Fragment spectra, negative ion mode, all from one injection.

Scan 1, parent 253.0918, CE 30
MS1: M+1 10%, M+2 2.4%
44.998;16(CHO2-) 55.022;14 57.036;4 59.015;100(C2H3O2-) 71.016;35 73.026;8 85.028;13(C4H5O2-) 87.007;13(C3H3O3-) 89.024;26(C3H5O3-) 101.021;16 174.933;55
Which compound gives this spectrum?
Composition C9H17O8-; not identified further. (p = 0.98). Observed at 5.2 min.
Chance of each structure: 2-(alpha-galactosyl)glycerol, OCC(CO)OC1OC(CO)C(O)C(O)C1O as [M-H]-: 0.25; OCC(O)COC1OC(CO)C(O)C(O)C1O as [M-H]-: 0.16; Eleutheroside C, CCOC1OC(CO)C(O)C(O)C1O as [M+HCOO]-: 0.03; other: 0.56

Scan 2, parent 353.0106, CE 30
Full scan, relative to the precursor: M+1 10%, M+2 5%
41.998;10(CNO-) 59.015;8(C2H3O2-) 64.952;13(HS2-) 70.030;29(C3H4NO-) 99.989;17 100.039;27(C4H6NO2-) 100.938;5 102.001;34(C3H4NOS-) 114.019;100(C4H4NO3-) 120.013;5(C3H6NO2S-) 128.034;34(C5H6NO3-) 160.008;33 172.024;46 179.986;9 188.997;5(C5H5N2O4S-) 206.008;17
Best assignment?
Ion C10H13N2O8S2-, likely [M-H]- of C10H14N2O8S2; structure open. Class: Carboxylic acids and derivatives. (p = 0.94). Observed at 5.2 min.

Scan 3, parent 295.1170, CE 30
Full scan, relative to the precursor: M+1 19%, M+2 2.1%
41.005;7(C2HO-) 43.020;19(C2H3O-) 57.034;30(C3H5O-) 65.041;5(C5H5-) 79.057;3 97.067;5(C6H9O-) 105.068;12 109.026;4 123.083;27(C8H11O-) 133.104;4(C10H13-) 145.104;10(C11H13-) 149.096;8(C10H13O-) 151.110;6 155.088;22(C12H11-) 163.114;8(C11H15O-) 171.119;38(C13H15-) 189.123;16 251.129;100(C14H19O4- (CO2 lost))
Best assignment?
Ion C15H19O6-, likely [M-H]- of C15H20O6; structure open. (p = 0.98). Observed at 5.2 min.
Chance of each structure for C15H20O6 [M-H]-: CC(C=CC1(O)C2(C)CC(O)CC1(C)C(=O)O2)=CC(=O)O: 0.16; other: 0.84

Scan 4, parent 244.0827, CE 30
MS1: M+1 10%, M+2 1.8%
41.004;5(C2HO-) 69.033;4 71.014;6(C3H3O2-) 98.062;4(C5H8NO-) 99.009;4 100.077;5(C5H10NO-) 110.060;9(C6H8NO-) 113.049;3 120.045;4 121.028;6(C7H5O2-) 122.036;19 122.061;4 123.045;10(C7H7O2-) 127.063;6 135.029;4 150.056;100(C8H8NO2- (C2H6O4 lost)) 167.057;71(C5H11O6- (C5H3N lost)) 168.064;4 170.047;3 185.066;4
Which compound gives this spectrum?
Ion C10H14NO6-, likely [M-H]- of C10H15NO6; structure open. (p = 0.97). Observed at 5.3 min.
Chance of each structure for C10H15NO6 [M-H]-: COC1CC2C(=O)NC(CO)(C(=O)O)C2(C)O1: 0.07; Mycosporine glycine, COC1=C(NCC(=O)O)CC(O)(CO)CC1=O: 0.06; other: 0.87

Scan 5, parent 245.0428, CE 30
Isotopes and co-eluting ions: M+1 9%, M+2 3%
78.960;72(O3P-) 96.969;35(H2O4P-) 138.941;46 152.995;100(C3H6O5P- (C3H8O3 lost)) 171.004;55(C3H8O6P- (C3H6O2 lost))
What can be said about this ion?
Composition C6H14O8P-; not identified further. (p = 1.00). Observed at 5.5 min.

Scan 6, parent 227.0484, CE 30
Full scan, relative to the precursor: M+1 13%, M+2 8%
59.015;75(C2H3O2-) 109.018;41 109.039;41(C5H5N2O-) 122.049;22 128.037;100 146.047;24
Best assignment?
C9H11N2O3S- fits the precursor and fragments; [M-H]- of C9H12N2O3S. Structure not assigned. Observed at 5.7 min.

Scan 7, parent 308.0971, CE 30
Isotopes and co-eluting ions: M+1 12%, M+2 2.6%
59.016;21(C2H3O2-) 75.008;5(C2H3O3-) 83.013;9(C4H3O2-) 87.009;19(C3H3O3-) 89.024;5(C3H5O3-) 100.039;100(C4H6NO2-) 101.022;9(C4H5O3-) 112.041;30(C5H6NO2-) 119.033;4 126.053;4 128.039;5 142.049;16(C6H8NO3-) 154.048;6 202.067;7 236.077;15(C8H14NO7- (C3H4O2 lost)) 266.074;6 266.098;4 278.088;33(C10H16NO8- (CH2O lost)) 308.096;64(C11H18NO9- (precursor))
Best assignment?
Ion C11H18NO9-, likely [M-H]- of C11H19NO9; structure open. Class: Organooxygen compounds. (p = 0.98). Observed at 5.7 min.
Chance of each structure for C11H19NO9 [M-H]-: CC(=O)NC1C(OC(CO)C(=O)O)OC(CO)C(O)C1O (in silico): 0.15; CC(=O)N(C(CO)C(=O)O)C1OC(CO)C(O)C(O)C1O: 0.04; other: 0.81

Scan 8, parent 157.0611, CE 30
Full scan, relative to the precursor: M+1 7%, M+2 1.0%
59.014;100(C2H3O2- (C4H6N2O lost)) 74.026;8(C2H4NO2- (C4H5NO lost)) 93.046;39(C5H5N2- (CH2O2 + H2O lost)) 95.060;24(C5H7N2- (CH2O3 lost)) 116.946;6
What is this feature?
Composition C6H9N2O3-; not identified further. (p = 0.90). Observed at 5.8 min.

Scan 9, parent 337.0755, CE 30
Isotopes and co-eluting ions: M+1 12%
71.014;5(C3H3O2-) 85.030;4 113.023;6(C5H5O3-) 113.997;10 127.002;5 157.012;11(C6H5O5-) 174.016;62 277.054;92(C10H13O9- (C2H4O2 lost)) 337.077;100(C12H17O11- (precursor))
What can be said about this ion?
[M-H]- of C12H18O11. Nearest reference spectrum ascorbyl glucoside, O=C1OC(C(O)CO)C(O)=C1OC1OC(CO)C(O)C(O)C1O; the fit is partial, so an isomer is as likely. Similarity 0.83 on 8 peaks. Observed at 5.8 min.

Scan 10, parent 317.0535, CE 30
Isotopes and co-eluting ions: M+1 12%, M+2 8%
80.965;13(HO3S-) 94.981;3(CH3O3S-) 122.976;1 125.025;2(C6H5O3-) 134.975;2(C3H3O4S-) 148.992;3(C4H5O4S-) 152.986;5(C3H5O5S-) 164.985;12(C4H5O5S-) 206.995;3(C6H7O6S-) 225.007;30(C6H9O7S- (C3H8O3 lost)) 317.055;100(C9H17O10S- (precursor))
Annotation?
Ion C9H17O10S-, likely [M-H]- of C9H18O10S; structure open. (p = 0.99). Observed at 5.8 min.
Chance of each structure for C9H18O10S [M-H]-: O=S(=O)(O)CC1OC(OCC(O)CO)C(O)C(O)C1O: 0.44; O=S(=O)(O)CC1OC(OC(CO)CO)C(O)C(O)C1O: 0.19; other: 0.37

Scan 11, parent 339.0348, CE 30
59.014;6(C2H3O2-) 61.988;5 80.965;6(HO3S-) 122.975;100(C2H3O4S-) 131.023;5 144.958;35(C2H2NaO4S-) 152.988;19 164.981;8 174.021;14 174.973;20(CH3O10-) 204.978;57(C4H6NaO6S-) 219.064;6 248.979;14 249.985;7
Annotation?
Ion C9H16NaO10S-, likely [M+Na-2H]- of C9H18O10S; structure open. Another ion of the same compound would help confirm this. (p = 0.92). Observed at 5.8 min.

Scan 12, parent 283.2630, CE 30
59.015;100(C2H3O2-) 157.032;45 201.022;25 283.264;30(C18H35O2- (precursor))
Identity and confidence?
Ion C18H35O2-, likely [M-H]- of C18H36O2; structure open. (p = 0.91). Observed at 6.1 min.
Chance of each structure for C18H36O2 [M-H]-: Palmityl acetate, CCCCCCCCCCCCCCCCOC(C)=O: 0.27; other: 0.73

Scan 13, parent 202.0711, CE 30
59.013;100(C2H3O2-) 59.017;37 74.026;29(C2H4NO2-) 99.926;29
What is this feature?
Composition C8H12NO5-; not identified further. (p = 0.92). Observed at 6.2 min.

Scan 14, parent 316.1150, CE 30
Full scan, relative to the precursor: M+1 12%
59.013;30(C2H3O2-) 78.959;16(O3P- metaphosphate) 152.994;16(C3H6O5P- glycerophosphate minus water) 168.042;41(C4H11NO4P-) 242.078;100(C7H17NO6P- from *[N+](C)(C)CCOP(=O)([O-])OCC(O)CO) 256.236;4
Annotation?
Best structure, with high confidence: Glycero-3-phosphocholine, C[N+](C)(C)CCOP(=O)([O-])OCC(O)CO (C8H20NO6P, [M+CH3COO]-). Class: Glycerophospholipids. (p = 0.99). Observed at 6.3 min.
Chance of each structure for C8H20NO6P [M+CH3COO]-: Glycero-3-phosphocholine, C[N+](C)(C)CCOP(=O)([O-])OCC(O)CO: 0.99; other: 0.01

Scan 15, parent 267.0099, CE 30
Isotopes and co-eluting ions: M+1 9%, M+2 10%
42.000;9(CNO-) 59.013;17(C2H3O2-) 64.952;8(HS2-) 70.029;68(C3H4NO-) 71.015;5(C3H3O2-) 74.007;100(C2H4NS-) 75.009;5 86.023;48(C3H4NO2-) 98.955;12 99.018;3 101.024;13(C4H5O3-) 101.998;57 105.020;34(C3H5O4-) 114.019;15(C4H4NO3-) 148.006;30(C4H6NO3S-)
What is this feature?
Ion C7H11N2O5S2-, likely [M-H]- of C7H12N2O5S2; structure open. Class: Carboxylic acids and derivatives. (p = 0.96). Observed at 6.3 min.
Chance of each structure for C7H12N2O5S2 [M-H]-: NC(CSSCC(NC=O)C(=O)O)C(=O)O (in silico): 0.17; NC(CSSCC(N)(C=O)C(=O)O)C(=O)O: 0.05; NC(CSSC(C=O)C(N)C(=O)O)C(=O)O: 0.04; other: 0.74

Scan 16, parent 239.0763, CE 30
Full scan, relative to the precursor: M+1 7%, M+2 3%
59.014;100(C2H3O2-) 87.009;4 161.044;7(C6H9O5- (C2H6O3 lost)) 179.054;4(C6H11O6- (C2H4O2 lost))
What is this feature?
Composition C8H15O8-; not identified further. Class: Organooxygen compounds. (p = 1.00). Observed at 6.4 min.
Chance of each structure for C6H12O6 [M+CH3COO]-: myo-Inositol, OC1C(O)C(O)C(O)C(O)C1O: 0.30; other: 0.70

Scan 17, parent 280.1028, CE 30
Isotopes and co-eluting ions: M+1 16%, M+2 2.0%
61.988;17 72.995;27(C2HO3-) 73.029;7(C3H5O2-) 114.055;95(C5H8NO2-) 116.037;32(C4H6NO3-) 132.067;75(C5H10NO3-) 144.067;5(C6H10NO3-) 147.033;100 208.080;43
What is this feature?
Composition C10H18NO8-; not identified further. (p = 0.97). Observed at 6.4 min.

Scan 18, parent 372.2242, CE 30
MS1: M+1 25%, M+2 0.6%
59.016;21(C2H3O2-) 115.085;44 145.099;86(C6H13N2O2-) 158.128;52(C7H16N3O-) 169.098;28(C8H13N2O2-) 184.110;15 202.112;10 207.946;5 229.164;32 271.203;26(C14H27N2O3-) 271.220;77 328.232;26(C15H30N5O3- (CO2 lost)) 328.243;6 372.223;100(C16H30N5O5- (precursor))
Best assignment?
Ion C16H30N5O5-, likely [M-H]- of C16H31N5O5; structure open. Class: Polypeptides. (p = 0.98). Observed at 6.5 min.
Chance of each structure for C16H31N5O5 [M-H]-: CC(NC(=O)C(N)C(C)C)C(=O)NCC(=O)NC(CCCCN)C(=O)O (in silico): 0.15; other: 0.85

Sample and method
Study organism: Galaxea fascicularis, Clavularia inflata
Acquired on: ABI Sciex 6600 TripleTOF
Preparation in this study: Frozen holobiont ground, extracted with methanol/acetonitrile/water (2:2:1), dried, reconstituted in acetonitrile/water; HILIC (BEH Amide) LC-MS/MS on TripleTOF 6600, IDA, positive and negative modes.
Treatment: control (27 °C)
Time: 72 h
Method: HILIC, negative mode
Material: whole coral holobiont
Title: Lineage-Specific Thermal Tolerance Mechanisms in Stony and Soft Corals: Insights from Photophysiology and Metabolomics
